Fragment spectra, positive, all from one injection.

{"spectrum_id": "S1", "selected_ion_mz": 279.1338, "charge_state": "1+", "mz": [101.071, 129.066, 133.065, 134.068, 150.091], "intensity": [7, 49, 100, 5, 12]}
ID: C14H19N2O4+; most likely C14H18N2O4 as [M+H]+. No structure assigned. Class: Carboxylic acids and derivatives. It comes off at 3.0 min.
Ranked candidates for C14H18N2O4 [M+H]+: 5-amino-2-[(3,5-dimethylbenzoyl)amino]-5-oxopentanoic acid, Cc1cc(C)cc(C(=O)NC(CCC(N)=O)C(=O)O)c1 (in silico): 0.06; 5-amino-2-[(4-ethylbenzoyl)amino]-5-oxopentanoic acid, CCc1ccc(C(=O)NC(CCC(N)=O)C(=O)O)cc1 (in silico): 0.05; none of these: 0.89
Fragment ions: m/z 101.071 C4H9N2O+; m/z 129.066 C5H9N2O2+; m/z 133.065 C9H9O+; m/z 150.091 C9H12NO+

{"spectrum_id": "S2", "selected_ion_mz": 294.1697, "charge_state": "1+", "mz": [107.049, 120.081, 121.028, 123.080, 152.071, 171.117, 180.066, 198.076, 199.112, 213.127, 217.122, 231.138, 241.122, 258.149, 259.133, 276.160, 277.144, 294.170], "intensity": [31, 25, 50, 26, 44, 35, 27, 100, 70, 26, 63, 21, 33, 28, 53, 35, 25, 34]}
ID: Ion formula C16H24NO4+; adduct and structure open. It comes off at 2.8 min.
Fragment ions: m/z 107.049 C7H7O+; m/z 120.081 C8H10N+; m/z 121.028 C7H5O2+; m/z 123.080 C8H11O+; m/z 152.071 C8H10NO2+; m/z 171.117 C13H15+; m/z 180.066 C9H10NO3+; m/z 198.076 C9H12NO4+ (loss of C7H12); m/z 199.112 C14H15O+ (loss of C2H9NO3); m/z 213.127 C15H17O+ (loss of CH7NO3); m/z 217.122 C14H17O2+ (loss of C2H7NO2); m/z 231.138 C15H19O2+ (loss of CH5NO2); m/z 241.122 C16H17O2+ (loss of 2 H2O + NH3); m/z 258.149 C16H20NO2+ (loss of 2 H2O); m/z 259.133 C16H19O3+ (loss of H2O + NH3); m/z 276.160 C16H22NO3+ (loss of H2O); m/z 277.144 C16H21O4+ (loss of NH3); m/z 294.170 C16H24NO4+ precursor

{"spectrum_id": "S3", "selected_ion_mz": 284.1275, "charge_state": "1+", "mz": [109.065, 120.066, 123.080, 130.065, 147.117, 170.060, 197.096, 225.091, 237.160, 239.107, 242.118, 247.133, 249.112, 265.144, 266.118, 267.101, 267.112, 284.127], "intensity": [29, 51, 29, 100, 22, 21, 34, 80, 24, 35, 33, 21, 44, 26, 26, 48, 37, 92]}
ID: Best ion formula, uncertain: C17H18NO3+. It comes off at 3.2 min.
Fragment ions: m/z 109.065 C7H9O+; m/z 120.066 C4H10NO3+; m/z 123.080 C8H11O+; m/z 130.065 C9H8N+; m/z 147.117 C11H15+; m/z 170.060 C11H8NO+; m/z 197.096 C14H13O+ (loss of C3H5NO2); m/z 225.091 C15H13O2+ (loss of C2H5NO); m/z 239.107 C16H15O2+ (loss of CH3NO); m/z 242.118 C15H16NO2+ (loss of C2H2O); m/z 266.118 C17H16NO2+ (loss of H2O); m/z 267.101 C17H15O3+ (loss of NH3); m/z 284.127 C17H18NO3+ precursor

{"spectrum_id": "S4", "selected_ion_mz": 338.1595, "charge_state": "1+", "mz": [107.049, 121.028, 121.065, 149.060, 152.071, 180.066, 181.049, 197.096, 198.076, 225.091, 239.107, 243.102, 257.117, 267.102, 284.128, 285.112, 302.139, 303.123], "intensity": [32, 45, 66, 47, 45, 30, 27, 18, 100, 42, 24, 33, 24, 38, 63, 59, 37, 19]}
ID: Ion formula C17H24NO6+; adduct and structure open. It comes off at 3.0 min.
Fragment ions: m/z 107.049 C7H7O+; m/z 121.028 C7H5O2+; m/z 121.065 C8H9O+; m/z 149.060 C9H9O2+; m/z 152.071 C8H10NO2+; m/z 180.066 C9H10NO3+; m/z 181.049 C9H9O4+; m/z 197.096 C14H13O+; m/z 198.076 C9H12NO4+; m/z 225.091 C15H13O2+; m/z 239.107 C16H15O2+ (loss of CH9NO4); m/z 243.102 C15H15O3+ (loss of C2H9NO3); m/z 257.117 C16H17O3+ (loss of CH7NO3); m/z 267.102 C17H15O3+ (loss of H9NO3); m/z 284.128 C17H18NO3+ (loss of 3 H2O); m/z 285.112 C17H17O4+ (loss of 2 H2O + NH3); m/z 302.139 C17H20NO4+ (loss of 2 H2O); m/z 303.123 C17H19O5+ (loss of H2O + NH3)

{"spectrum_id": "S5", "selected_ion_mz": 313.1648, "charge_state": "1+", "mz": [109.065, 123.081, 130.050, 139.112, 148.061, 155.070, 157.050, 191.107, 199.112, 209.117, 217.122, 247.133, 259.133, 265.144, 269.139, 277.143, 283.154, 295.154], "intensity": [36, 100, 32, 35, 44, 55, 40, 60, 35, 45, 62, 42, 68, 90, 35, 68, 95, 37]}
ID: Ion formula C16H25O6+; adduct and structure open. It comes off at 3.1 min.
Fragment ions: m/z 109.065 C7H9O+; m/z 123.081 C8H11O+; m/z 139.112 C9H15O+; m/z 155.070 C8H11O3+; m/z 157.050 C7H9O4+; m/z 191.107 C12H15O2+; m/z 199.112 C14H15O+; m/z 209.117 C12H17O3+; m/z 217.122 C14H17O2+ (loss of C2H8O4); m/z 247.133 C15H19O3+ (loss of CH6O3); m/z 259.133 C16H19O3+ (loss of 3 H2O); m/z 265.144 C15H21O4+ (loss of CH4O2); m/z 269.139 C14H21O5+ (loss of C2H4O); m/z 277.143 C16H21O4+ (loss of 2 H2O); m/z 283.154 C15H23O5+ (loss of CH2O); m/z 295.154 C16H23O5+ (loss of H2O)

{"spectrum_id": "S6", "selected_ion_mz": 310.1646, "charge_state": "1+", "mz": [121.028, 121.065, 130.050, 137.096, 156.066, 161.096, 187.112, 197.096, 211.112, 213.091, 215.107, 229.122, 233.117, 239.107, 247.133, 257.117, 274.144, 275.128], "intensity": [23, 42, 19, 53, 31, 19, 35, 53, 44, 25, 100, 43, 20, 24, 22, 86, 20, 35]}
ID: Ion formula C16H24NO5+; adduct and structure open. It comes off at 2.8 min.
Fragment ions: m/z 121.028 C7H5O2+; m/z 121.065 C8H9O+; m/z 130.050 C5H8NO3+; m/z 137.096 C9H13O+; m/z 156.066 C7H10NO3+; m/z 161.096 C11H13O+; m/z 187.112 C13H15O+; m/z 197.096 C14H13O+; m/z 211.112 C15H15O+ (loss of CH9NO4); m/z 213.091 C14H13O2+ (loss of C2H11NO3); m/z 215.107 C14H15O2+ (loss of C2H9NO3); m/z 229.122 C15H17O2+ (loss of CH7NO3); m/z 233.117 C14H17O3+ (loss of C2H7NO2); m/z 239.107 C16H15O2+ (loss of H9NO3); m/z 247.133 C15H19O3+ (loss of CH5NO2); m/z 257.117 C16H17O3+ (loss of 2 H2O + NH3); m/z 274.144 C16H20NO3+ (loss of 2 H2O); m/z 275.128 C16H19O4+ (loss of H2O + NH3)

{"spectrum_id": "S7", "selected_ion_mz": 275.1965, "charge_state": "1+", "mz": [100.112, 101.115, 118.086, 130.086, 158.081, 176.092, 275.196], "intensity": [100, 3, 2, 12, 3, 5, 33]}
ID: Ion formula C13H27N2O4+; adduct and structure open. Class: Peptidomimetics. It comes off at 2.7 min.
Fragment ions: m/z 100.112 C6H14N+; m/z 130.086 C6H12NO2+; m/z 176.092 C7H14NO4+ (loss of C6H13N); m/z 275.196 C13H27N2O4+ precursor

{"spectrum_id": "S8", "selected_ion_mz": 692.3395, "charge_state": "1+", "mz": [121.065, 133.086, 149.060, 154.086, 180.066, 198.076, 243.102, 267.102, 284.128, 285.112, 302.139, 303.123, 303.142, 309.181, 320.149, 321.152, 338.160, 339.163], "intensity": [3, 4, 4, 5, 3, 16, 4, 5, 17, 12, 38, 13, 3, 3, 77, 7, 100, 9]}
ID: Ion formula C34H50N3O12+; adduct and structure open. Another ion of the same compound would help confirm this. It comes off at 3.1 min.
Fragment ions: m/z 133.086 C6H13O3+; m/z 154.086 C8H12NO2+; m/z 198.076 C9H12NO4+; m/z 267.102 C17H15O3+; m/z 284.128 C17H18NO3+; m/z 285.112 C17H17O4+; m/z 302.139 C17H20NO4+; m/z 303.123 C17H19O5+; m/z 320.149 C17H22NO5+; m/z 338.160 C17H24NO6+

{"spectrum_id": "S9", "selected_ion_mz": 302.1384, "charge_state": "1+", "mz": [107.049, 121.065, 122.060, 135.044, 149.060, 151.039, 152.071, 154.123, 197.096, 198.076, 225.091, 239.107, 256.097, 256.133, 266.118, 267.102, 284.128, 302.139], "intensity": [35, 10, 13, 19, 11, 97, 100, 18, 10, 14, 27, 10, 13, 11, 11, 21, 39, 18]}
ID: Ion formula C17H20NO4+; adduct and structure open. It comes off at 3.2 min.
Fragment ions: m/z 107.049 C7H7O+; m/z 121.065 C8H9O+; m/z 122.060 C7H8NO+; m/z 135.044 C8H7O2+; m/z 149.060 C9H9O2+; m/z 151.039 C8H7O3+; m/z 152.071 C8H10NO2+; m/z 154.123 C9H16NO+; m/z 197.096 C14H13O+; m/z 198.076 C9H12NO4+; m/z 225.091 C15H13O2+ (loss of C2H7NO2); m/z 239.107 C16H15O2+ (loss of CH5NO2); m/z 256.097 C15H14NO3+ (loss of C2H6O); m/z 256.133 C16H18NO2+ (loss of CH2O2); m/z 266.118 C17H16NO2+ (loss of 2 H2O); m/z 267.102 C17H15O3+ (loss of H2O + NH3); m/z 284.128 C17H18NO3+ (loss of H2O); m/z 302.139 C17H20NO4+ precursor

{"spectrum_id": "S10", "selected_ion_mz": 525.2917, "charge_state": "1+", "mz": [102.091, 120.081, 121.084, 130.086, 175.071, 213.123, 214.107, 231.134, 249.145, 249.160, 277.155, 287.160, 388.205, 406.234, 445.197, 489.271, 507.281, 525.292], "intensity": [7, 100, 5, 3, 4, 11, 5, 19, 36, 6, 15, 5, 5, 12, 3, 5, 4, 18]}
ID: C25H41N4O8+; most likely C25H40N4O8 as [M+H]+. No structure assigned. It comes off at 2.8 min.
Fragment ions: m/z 102.091 C5H12NO+; m/z 120.081 C8H10N+; m/z 175.071 C6H11N2O4+; m/z 213.123 C10H17N2O3+; m/z 214.107 C10H16NO4+; m/z 231.134 C10H19N2O4+; m/z 249.145 C10H21N2O5+; m/z 249.160 C14H21N2O2+; m/z 277.155 C15H21N2O3+; m/z 287.160 C13H23N2O5+; m/z 406.234 C21H32N3O5+; m/z 489.271 C25H37N4O6+ (loss of 2 H2O); m/z 507.281 C25H39N4O7+ (loss of H2O); m/z 525.292 C25H41N4O8+ precursor

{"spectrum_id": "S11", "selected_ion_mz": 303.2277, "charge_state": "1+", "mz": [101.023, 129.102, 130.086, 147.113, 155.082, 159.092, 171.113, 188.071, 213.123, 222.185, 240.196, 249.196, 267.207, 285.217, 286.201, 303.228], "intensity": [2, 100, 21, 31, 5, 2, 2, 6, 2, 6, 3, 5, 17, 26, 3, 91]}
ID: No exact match. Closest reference: 3-hydroxynonanoyl 2-aminopentanoic acid, CCCCCCC(O)CC(=O)NC(CCC)C(=O)O ([M+H]+ 274.2013), shifted by +29.0265 (+CH3N). That gives C15H30N2O4 ([M+H]+). Treat the relationship as a lead only. It comes off at 2.7 min.
Fragment ions: m/z 129.102 C6H13N2O+; m/z 130.086 C6H12NO2+; m/z 147.113 C6H15N2O2+; m/z 267.207 C15H27N2O2+ (loss of 2 H2O); m/z 285.217 C15H29N2O3+ (loss of H2O); m/z 303.228 C15H31N2O4+ precursor

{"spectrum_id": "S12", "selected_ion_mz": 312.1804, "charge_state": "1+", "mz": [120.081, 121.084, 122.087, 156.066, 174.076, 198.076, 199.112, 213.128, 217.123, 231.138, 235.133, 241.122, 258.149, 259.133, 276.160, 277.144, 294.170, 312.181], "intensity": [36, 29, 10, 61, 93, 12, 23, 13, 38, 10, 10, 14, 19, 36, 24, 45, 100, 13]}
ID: Ion formula C16H26NO5+; adduct and structure open. It comes off at 3.0 min.
Fragment ions: m/z 120.081 C8H10N+; m/z 156.066 C7H10NO3+; m/z 174.076 C7H12NO4+; m/z 198.076 C9H12NO4+; m/z 199.112 C14H15O+; m/z 213.128 C15H17O+ (loss of CH9NO4); m/z 217.123 C14H17O2+ (loss of C2H9NO3); m/z 231.138 C15H19O2+ (loss of CH7NO3); m/z 235.133 C14H19O3+ (loss of C2H7NO2); m/z 241.122 C16H17O2+ (loss of H9NO3); m/z 258.149 C16H20NO2+ (loss of 3 H2O); m/z 259.133 C16H19O3+ (loss of 2 H2O + NH3); m/z 276.160 C16H22NO3+ (loss of 2 H2O); m/z 277.144 C16H21O4+ (loss of H2O + NH3); m/z 294.170 C16H24NO4+ (loss of H2O); m/z 312.181 C16H26NO5+ precursor

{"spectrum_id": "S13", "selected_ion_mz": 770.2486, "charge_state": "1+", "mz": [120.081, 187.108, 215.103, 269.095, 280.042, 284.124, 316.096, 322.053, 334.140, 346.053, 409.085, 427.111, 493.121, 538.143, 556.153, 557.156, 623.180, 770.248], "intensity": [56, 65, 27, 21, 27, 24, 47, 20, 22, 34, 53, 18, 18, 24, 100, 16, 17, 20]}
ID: Not annotated. It comes off at 3.0 min.

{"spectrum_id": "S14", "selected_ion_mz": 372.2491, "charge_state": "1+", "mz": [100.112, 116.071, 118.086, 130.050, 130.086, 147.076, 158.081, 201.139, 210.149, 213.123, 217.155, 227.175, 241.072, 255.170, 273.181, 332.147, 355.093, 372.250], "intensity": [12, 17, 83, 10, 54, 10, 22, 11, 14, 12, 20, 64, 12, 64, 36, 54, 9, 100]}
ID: C18H34N3O5+; most likely C18H33N3O5 as [M+H]+. No structure assigned. It comes off at 2.9 min.
Fragment ions: m/z 100.112 C6H14N+; m/z 116.071 C5H10NO2+; m/z 118.086 C5H12NO2+; m/z 130.050 C5H8NO3+; m/z 130.086 C6H12NO2+; m/z 147.076 C5H11N2O3+; m/z 158.081 C7H12NO3+; m/z 201.139 C13H17N2+; m/z 210.149 C12H20NO2+; m/z 213.123 C10H17N2O3+; m/z 217.155 C10H21N2O3+; m/z 227.175 C12H23N2O2+; m/z 255.170 C13H23N2O3+; m/z 273.181 C13H25N2O4+ (loss of C5H9NO); m/z 372.250 C18H34N3O5+ precursor

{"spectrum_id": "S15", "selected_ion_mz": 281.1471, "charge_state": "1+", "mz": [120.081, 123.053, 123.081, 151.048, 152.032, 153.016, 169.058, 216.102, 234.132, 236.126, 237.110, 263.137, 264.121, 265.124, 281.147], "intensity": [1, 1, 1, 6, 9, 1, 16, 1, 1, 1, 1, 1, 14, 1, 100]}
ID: Ion formula C12H22N2NaO4+; adduct and structure open. Class: Carboxylic acids and derivatives. It comes off at 2.9 min.
Fragment ions: m/z 120.081 C8H10N+; m/z 123.053 C4H8N2NaO+; m/z 151.048 C5H8N2NaO2+; m/z 152.032 C5H7NNaO3+; m/z 169.058 C5H10N2NaO3+; m/z 236.126 C11H19NNaO3+ (loss of CH3NO); m/z 263.137 C12H20N2NaO3+ (loss of H2O); m/z 264.121 C12H19NNaO4+ (loss of NH3); m/z 281.147 C12H22N2NaO4+ precursor

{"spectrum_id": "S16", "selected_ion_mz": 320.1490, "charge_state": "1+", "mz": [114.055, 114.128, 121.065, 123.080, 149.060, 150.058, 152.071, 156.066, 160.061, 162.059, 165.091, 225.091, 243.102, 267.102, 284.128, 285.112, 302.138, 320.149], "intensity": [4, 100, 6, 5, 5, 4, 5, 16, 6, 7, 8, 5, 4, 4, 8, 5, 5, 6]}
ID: Best ion formula, uncertain: C17H22NO5+. It comes off at 3.2 min.
Fragment ions: m/z 114.128 C7H16N+; m/z 121.065 C8H9O+; m/z 123.080 C8H11O+; m/z 149.060 C9H9O2+; m/z 152.071 C8H10NO2+; m/z 156.066 C7H10NO3+; m/z 160.061 C6H10NO4+; m/z 165.091 C10H13O2+; m/z 225.091 C15H13O2+ (loss of C2H9NO3); m/z 243.102 C15H15O3+ (loss of C2H7NO2); m/z 267.102 C17H15O3+ (loss of 2 H2O + NH3); m/z 284.128 C17H18NO3+ (loss of 2 H2O); m/z 285.112 C17H17O4+ (loss of H2O + NH3); m/z 302.138 C17H20NO4+ (loss of H2O); m/z 320.149 C17H22NO5+ precursor

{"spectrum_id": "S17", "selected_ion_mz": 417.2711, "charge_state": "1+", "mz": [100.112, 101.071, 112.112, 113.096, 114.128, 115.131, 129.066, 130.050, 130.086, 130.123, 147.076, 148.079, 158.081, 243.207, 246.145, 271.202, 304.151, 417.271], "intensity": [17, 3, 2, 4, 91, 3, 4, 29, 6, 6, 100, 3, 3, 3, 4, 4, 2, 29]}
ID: C19H37N4O6+; most likely C19H36N4O6 as [M+H]+. No structure assigned. Class: Peptidomimetics. It comes off at 2.8 min.
Fragment ions: m/z 100.112 C6H14N+; m/z 114.128 C7H16N+; m/z 130.050 C5H8NO3+; m/z 130.086 C6H12NO2+; m/z 130.123 C7H16NO+; m/z 147.076 C5H11N2O3+; m/z 271.202 C14H27N2O3+; m/z 417.271 C19H37N4O6+ precursor

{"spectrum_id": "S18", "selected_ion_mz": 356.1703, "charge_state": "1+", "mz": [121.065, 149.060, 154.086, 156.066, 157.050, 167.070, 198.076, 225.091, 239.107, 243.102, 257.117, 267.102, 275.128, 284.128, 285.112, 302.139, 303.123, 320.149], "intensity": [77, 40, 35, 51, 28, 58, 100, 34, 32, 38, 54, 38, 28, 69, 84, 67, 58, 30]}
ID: Ion formula C17H26NO7+; adduct and structure open. It comes off at 2.7 min.
Fragment ions: m/z 121.065 C8H9O+; m/z 149.060 C9H9O2+; m/z 154.086 C8H12NO2+; m/z 156.066 C7H10NO3+; m/z 157.050 C7H9O4+; m/z 167.070 C9H11O3+; m/z 198.076 C9H12NO4+; m/z 225.091 C15H13O2+; m/z 239.107 C16H15O2+; m/z 243.102 C15H15O3+; m/z 257.117 C16H17O3+ (loss of CH9NO4); m/z 267.102 C17H15O3+ (loss of H11NO4); m/z 275.128 C16H19O4+ (loss of CH7NO3); m/z 284.128 C17H18NO3+ (loss of H8O4); m/z 285.112 C17H17O4+ (loss of H9NO3); m/z 302.139 C17H20NO4+ (loss of 3 H2O); m/z 303.123 C17H19O5+ (loss of 2 H2O + NH3); m/z 320.149 C17H22NO5+ (loss of 2 H2O)

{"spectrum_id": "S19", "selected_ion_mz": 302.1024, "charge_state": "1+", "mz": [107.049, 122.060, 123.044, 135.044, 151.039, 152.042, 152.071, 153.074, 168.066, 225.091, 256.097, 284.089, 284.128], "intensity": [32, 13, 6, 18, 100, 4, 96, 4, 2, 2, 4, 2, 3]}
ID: C16H16NO5+; most likely C16H15NO5 as [M+H]+. No structure assigned. Class: Carboxylic acids and derivatives. It comes off at 3.0 min.
Ranked candidates for C16H15NO5 [M+H]+: O=C(Cc1ccc(O)cc1)NC(C(=O)O)c1ccc(O)cc1 (in silico): 0.19; none of these: 0.81
Fragment ions: m/z 107.049 C7H7O+; m/z 122.060 C7H8NO+; m/z 123.044 C7H7O2+; m/z 135.044 C8H7O2+; m/z 151.039 C8H7O3+; m/z 152.071 C8H10NO2+

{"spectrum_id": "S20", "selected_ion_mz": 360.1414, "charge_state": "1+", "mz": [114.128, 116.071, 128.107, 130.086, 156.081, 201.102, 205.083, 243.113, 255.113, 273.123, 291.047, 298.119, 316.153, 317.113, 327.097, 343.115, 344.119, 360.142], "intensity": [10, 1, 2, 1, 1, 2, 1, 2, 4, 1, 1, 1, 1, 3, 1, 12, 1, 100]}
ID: C17H23NNaO6+; most likely C17H23NO6 as [M+Na]+. No structure assigned. It comes off at 3.2 min.
Fragment ions: m/z 114.128 C7H16N+; m/z 116.071 C5H10NO2+; m/z 128.107 C7H14NO+; m/z 130.086 C6H12NO2+; m/z 156.081 C11H10N+; m/z 205.083 C10H14NaO3+; m/z 316.153 C16H23NNaO4+ (loss of CO2); m/z 343.115 C17H20NaO6+ (loss of NH3); m/z 360.142 C17H23NNaO6+ precursor

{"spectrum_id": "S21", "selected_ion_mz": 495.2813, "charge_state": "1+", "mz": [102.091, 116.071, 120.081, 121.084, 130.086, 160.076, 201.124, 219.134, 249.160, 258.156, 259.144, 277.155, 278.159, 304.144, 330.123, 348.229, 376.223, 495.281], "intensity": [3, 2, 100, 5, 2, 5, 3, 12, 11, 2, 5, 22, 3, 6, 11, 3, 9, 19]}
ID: C24H39N4O7+; most likely C24H38N4O7 as [M+H]+. No structure assigned. It comes off at 2.8 min.
Fragment ions: m/z 120.081 C8H10N+; m/z 160.076 C10H10NO+; m/z 219.134 C9H19N2O4+; m/z 249.160 C14H21N2O2+; m/z 259.144 C15H19N2O2+; m/z 277.155 C15H21N2O3+; m/z 376.223 C20H30N3O4+; m/z 495.281 C24H39N4O7+ precursor

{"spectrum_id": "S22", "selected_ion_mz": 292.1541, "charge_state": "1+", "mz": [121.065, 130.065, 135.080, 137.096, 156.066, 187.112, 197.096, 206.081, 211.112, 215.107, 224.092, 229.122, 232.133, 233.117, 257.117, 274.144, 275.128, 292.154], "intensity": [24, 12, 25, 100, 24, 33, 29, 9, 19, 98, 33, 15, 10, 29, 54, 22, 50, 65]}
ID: Ion formula C16H22NO4+; adduct and structure open. It comes off at 2.9 min.
Fragment ions: m/z 121.065 C8H9O+; m/z 130.065 C9H8N+; m/z 135.080 C9H11O+; m/z 137.096 C9H13O+; m/z 156.066 C7H10NO3+; m/z 187.112 C13H15O+; m/z 197.096 C14H13O+ (loss of C2H9NO3); m/z 206.081 C11H12NO3+ (loss of C5H10O); m/z 211.112 C15H15O+ (loss of CH7NO3); m/z 215.107 C14H15O2+ (loss of C2H7NO2); m/z 224.092 C11H14NO4+ (loss of C5H8); m/z 229.122 C15H17O2+ (loss of CH5NO2); m/z 232.133 C14H18NO2+ (loss of C2H4O2); m/z 233.117 C14H17O3+ (loss of C2H5NO); m/z 257.117 C16H17O3+ (loss of H2O + NH3); m/z 274.144 C16H20NO3+ (loss of H2O); m/z 275.128 C16H19O4+ (loss of NH3); m/z 292.154 C16H22NO4+ precursor

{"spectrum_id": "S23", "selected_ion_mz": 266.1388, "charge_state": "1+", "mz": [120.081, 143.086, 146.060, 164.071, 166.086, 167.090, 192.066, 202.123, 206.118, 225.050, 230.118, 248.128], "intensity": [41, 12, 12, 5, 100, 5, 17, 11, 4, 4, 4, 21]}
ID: Ion formula C14H20NO4+; adduct and structure open. Class: Carboxylic acids and derivatives. It comes off at 3.2 min.
Fragment ions: m/z 120.081 C8H10N+; m/z 143.086 C11H11+; m/z 146.060 C9H8NO+; m/z 164.071 C9H10NO2+; m/z 166.086 C9H12NO2+; m/z 192.066 C10H10NO3+ (loss of C4H10O); m/z 202.123 C13H16NO+ (loss of CH2O2 + H2O); m/z 206.118 C12H16NO2+ (loss of C2H4O2); m/z 230.118 C14H16NO2+ (loss of 2 H2O); m/z 248.128 C14H18NO3+ (loss of H2O)

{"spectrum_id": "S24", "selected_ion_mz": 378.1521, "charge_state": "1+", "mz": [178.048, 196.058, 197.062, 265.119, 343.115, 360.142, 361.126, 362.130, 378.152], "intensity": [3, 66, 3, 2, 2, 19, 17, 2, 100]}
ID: C17H25NNaO7+; most likely C17H25NO7 as [M+Na]+. No structure assigned. It comes off at 2.8 min.
Fragment ions: m/z 178.048 C7H9NNaO3+; m/z 196.058 C7H11NNaO4+; m/z 360.142 C17H23NNaO6+ (loss of H2O); m/z 361.126 C17H22NaO7+ (loss of NH3); m/z 378.152 C17H25NNaO7+ precursor

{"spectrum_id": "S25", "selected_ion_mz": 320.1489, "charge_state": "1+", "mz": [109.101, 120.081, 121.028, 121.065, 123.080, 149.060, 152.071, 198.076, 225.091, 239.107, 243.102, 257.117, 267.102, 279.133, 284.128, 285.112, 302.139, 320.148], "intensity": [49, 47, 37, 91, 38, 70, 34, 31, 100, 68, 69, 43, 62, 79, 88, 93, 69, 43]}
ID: Ion formula C17H22NO5+; adduct and structure open. It comes off at 2.8 min.
Fragment ions: m/z 109.101 C8H13+; m/z 120.081 C8H10N+; m/z 121.028 C7H5O2+; m/z 121.065 C8H9O+; m/z 123.080 C8H11O+; m/z 149.060 C9H9O2+; m/z 152.071 C8H10NO2+; m/z 198.076 C9H12NO4+; m/z 225.091 C15H13O2+ (loss of C2H9NO3); m/z 239.107 C16H15O2+ (loss of CH7NO3); m/z 243.102 C15H15O3+ (loss of C2H7NO2); m/z 257.117 C16H17O3+ (loss of CH5NO2); m/z 267.102 C17H15O3+ (loss of 2 H2O + NH3); m/z 284.128 C17H18NO3+ (loss of 2 H2O); m/z 285.112 C17H17O4+ (loss of H2O + NH3); m/z 302.139 C17H20NO4+ (loss of H2O); m/z 320.148 C17H22NO5+ precursor

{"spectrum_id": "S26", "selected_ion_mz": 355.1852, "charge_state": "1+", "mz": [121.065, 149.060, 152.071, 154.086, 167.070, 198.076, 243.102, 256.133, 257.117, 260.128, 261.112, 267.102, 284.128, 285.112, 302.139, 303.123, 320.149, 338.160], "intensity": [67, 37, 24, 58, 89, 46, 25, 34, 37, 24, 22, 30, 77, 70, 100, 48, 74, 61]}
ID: C17H27N2O6+; most likely C17H23NO6 as [M+NH4]+. No structure assigned. It comes off at 3.0 min.
Fragment ions: m/z 121.065 C8H9O+; m/z 149.060 C9H9O2+; m/z 152.071 C8H10NO2+; m/z 154.086 C8H12NO2+; m/z 167.070 C9H11O3+; m/z 198.076 C9H12NO4+; m/z 243.102 C15H15O3+; m/z 256.133 C16H18NO2+ (loss of CH9NO4); m/z 257.117 C16H17O3+ (loss of CH10N2O3); m/z 260.128 C15H18NO3+ (loss of C2H9NO3); m/z 261.112 C15H17O4+ (loss of C2H10N2O2); m/z 284.128 C17H18NO3+ (loss of H9NO3); m/z 302.139 C17H20NO4+ (loss of 2 H2O + NH3); m/z 320.149 C17H22NO5+ (loss of H2O + NH3); m/z 338.160 C17H24NO6+ (loss of NH3)

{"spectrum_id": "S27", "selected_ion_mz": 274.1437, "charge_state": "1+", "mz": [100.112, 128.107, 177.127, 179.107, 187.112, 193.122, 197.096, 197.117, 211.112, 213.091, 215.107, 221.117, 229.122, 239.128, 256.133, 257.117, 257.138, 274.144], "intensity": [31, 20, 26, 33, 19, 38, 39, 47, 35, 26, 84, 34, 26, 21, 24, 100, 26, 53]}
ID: Ion formula C16H20NO3+; adduct and structure open. It comes off at 2.8 min.
Fragment ions: m/z 100.112 C6H14N+; m/z 128.107 C7H14NO+; m/z 177.127 C12H17O+ (loss of C4H3NO2); m/z 179.107 C11H15O2+ (loss of C5H5NO); m/z 187.112 C13H15O+ (loss of C3H5NO2); m/z 193.122 C12H17O2+ (loss of C4H3NO); m/z 197.096 C14H13O+ (loss of C2H7NO2); m/z 197.117 C11H17O3+ (loss of C5H3N); m/z 211.112 C15H15O+ (loss of CH5NO2); m/z 213.091 C14H13O2+ (loss of C2H7NO); m/z 215.107 C14H15O2+ (loss of C2H5NO); m/z 221.117 C13H17O3+ (loss of C3H3N); m/z 229.122 C15H17O2+ (loss of CH3NO); m/z 256.133 C16H18NO2+ (loss of H2O); m/z 257.117 C16H17O3+ (loss of NH3); m/z 274.144 C16H20NO3+ precursor

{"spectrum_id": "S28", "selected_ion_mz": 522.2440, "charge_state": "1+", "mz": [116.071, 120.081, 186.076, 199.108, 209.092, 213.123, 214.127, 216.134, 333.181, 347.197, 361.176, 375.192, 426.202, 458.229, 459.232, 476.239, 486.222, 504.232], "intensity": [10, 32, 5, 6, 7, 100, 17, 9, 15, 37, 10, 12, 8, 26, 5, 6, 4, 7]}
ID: C25H36N3O9+; most likely C25H35N3O9 as [M+H]+. No structure assigned. Class: Carboxylic acids and derivatives. It comes off at 2.8 min.
Fragment ions: m/z 116.071 C5H10NO2+; m/z 120.081 C8H10N+; m/z 186.076 C8H12NO4+; m/z 199.108 C9H15N2O3+; m/z 209.092 C10H13N2O3+; m/z 213.123 C10H17N2O3+; m/z 216.134 C9H18N3O3+; m/z 333.181 C18H25N2O4+; m/z 347.197 C19H27N2O4+; m/z 361.176 C19H25N2O5+; m/z 375.192 C20H27N2O5+; m/z 426.202 C23H28N3O5+ (loss of C2H8O4); m/z 458.229 C24H32N3O6+ (loss of CH2O2 + H2O); m/z 476.239 C24H34N3O7+ (loss of CH2O2); m/z 486.222 C25H32N3O7+ (loss of 2 H2O); m/z 504.232 C25H34N3O8+ (loss of H2O)

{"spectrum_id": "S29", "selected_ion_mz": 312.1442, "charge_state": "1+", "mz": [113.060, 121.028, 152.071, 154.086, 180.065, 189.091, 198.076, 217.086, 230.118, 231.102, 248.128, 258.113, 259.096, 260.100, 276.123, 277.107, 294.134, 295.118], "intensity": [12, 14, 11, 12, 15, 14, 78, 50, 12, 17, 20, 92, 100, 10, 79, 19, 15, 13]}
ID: Ion formula C15H22NO6+; adduct and structure open. It comes off at 2.7 min.
Fragment ions: m/z 113.060 C6H9O2+; m/z 121.028 C7H5O2+; m/z 152.071 C8H10NO2+; m/z 154.086 C8H12NO2+; m/z 180.065 C9H10NO3+; m/z 189.091 C12H13O2+; m/z 198.076 C9H12NO4+; m/z 217.086 C13H13O3+ (loss of C2H9NO3); m/z 230.118 C14H16NO2+ (loss of CH6O4); m/z 231.102 C14H15O3+ (loss of CH7NO3); m/z 248.128 C14H18NO3+ (loss of CH2O2 + H2O); m/z 258.113 C15H16NO3+ (loss of 3 H2O); m/z 259.096 C15H15O4+ (loss of 2 H2O + NH3); m/z 276.123 C15H18NO4+ (loss of 2 H2O); m/z 277.107 C15H17O5+ (loss of H2O + NH3); m/z 294.134 C15H20NO5+ (loss of H2O); m/z 295.118 C15H19O6+ (loss of NH3)

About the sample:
Species: Streptomyces sp.
MS platform: Q Exactive
Preparation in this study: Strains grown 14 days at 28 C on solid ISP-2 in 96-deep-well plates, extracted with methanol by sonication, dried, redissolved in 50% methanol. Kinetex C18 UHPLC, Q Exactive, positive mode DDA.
Sample: material: culture extract; medium: ISP-2 agar; method: C18 reversed phase, positive mode DDA, Q Exactive; time: 14 days; extract: methanol
Data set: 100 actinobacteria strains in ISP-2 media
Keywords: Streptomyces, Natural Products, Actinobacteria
